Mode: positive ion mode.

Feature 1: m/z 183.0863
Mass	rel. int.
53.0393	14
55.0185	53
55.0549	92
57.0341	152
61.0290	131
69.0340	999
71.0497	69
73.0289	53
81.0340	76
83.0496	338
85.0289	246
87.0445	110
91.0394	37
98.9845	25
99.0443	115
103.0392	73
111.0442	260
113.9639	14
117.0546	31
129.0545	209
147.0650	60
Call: Peaks explained: 111.0442 C6H7O2+, 83.0496 C5H7O+, 69.0340 C4H5O+. Tentative: Mannitol (C6H14O6, [M+H]+), OC(C(O)CO)C(O)C(O)CO, or a close isomer. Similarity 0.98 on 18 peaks. CE 30.

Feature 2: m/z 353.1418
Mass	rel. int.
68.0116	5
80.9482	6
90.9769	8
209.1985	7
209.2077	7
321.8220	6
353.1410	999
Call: No annotation. CE 30.

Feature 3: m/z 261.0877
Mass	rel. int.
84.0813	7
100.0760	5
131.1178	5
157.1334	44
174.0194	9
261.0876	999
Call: Fragments: 174.0194 C4H9NNaO3S+, 157.1334 C8H17N2O+, 100.0760 C5H10NO+, 84.0813 C5H10N+. C8H18N2O4S, seen as [M+Na]+; assigned to 4-(2-Hydroxyethyl)-1-piperazineethanesulfonic acid, O=S(=O)(O)CCN1CCN(CCO)CC1. Estimated probability 0.96. CE 30.
Structure candidates for C8H18N2O4S [M+Na]+, most likely first: 4-(2-Hydroxyethyl)-1-piperazineethanesulfonic acid, O=S(=O)(O)CCN1CCN(CCO)CC1 (0.96); none of these (0.04)

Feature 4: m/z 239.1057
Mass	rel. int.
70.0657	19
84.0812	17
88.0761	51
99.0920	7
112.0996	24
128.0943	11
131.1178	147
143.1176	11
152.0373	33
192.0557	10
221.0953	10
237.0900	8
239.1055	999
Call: Fragment formulas: 131.1178 C6H15N2O+, 88.0761 C4H10NO+. Neutral formula C8H18N2O4S ([M+H]+); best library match 4-(2-Hydroxyethyl)-1-piperazineethanesulfonic acid, SMILES O=S(=O)(O)CCN1CCN(CCO)CC1. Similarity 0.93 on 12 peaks. CE 30.

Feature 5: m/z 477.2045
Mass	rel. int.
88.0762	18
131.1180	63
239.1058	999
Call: The ion is C16H37N4O8S2+. Estimated probability 0.99. CE 30.

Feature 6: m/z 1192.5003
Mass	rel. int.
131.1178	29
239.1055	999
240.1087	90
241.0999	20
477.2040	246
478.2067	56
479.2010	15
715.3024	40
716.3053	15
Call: Not annotated. CE 30.

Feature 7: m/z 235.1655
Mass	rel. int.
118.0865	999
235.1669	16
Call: The ion is C10H23N2O4+. This ion alone may not settle the call. Estimated probability 0.95. CE 30.

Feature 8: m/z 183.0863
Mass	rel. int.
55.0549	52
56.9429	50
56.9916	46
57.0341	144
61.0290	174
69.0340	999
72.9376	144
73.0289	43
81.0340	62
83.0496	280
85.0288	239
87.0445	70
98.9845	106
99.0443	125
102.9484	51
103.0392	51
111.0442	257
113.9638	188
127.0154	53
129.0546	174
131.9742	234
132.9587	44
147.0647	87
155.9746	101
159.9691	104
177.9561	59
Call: Fragment formulas: 83.0496 C5H7O+, 69.0340 C4H5O+. [M+H]+ of C6H14O6. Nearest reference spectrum Mannitol, OCC(O)C(O)C(O)C(O)CO; the fit is partial, so an isomer is as likely. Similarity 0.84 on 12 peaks. CE 30.
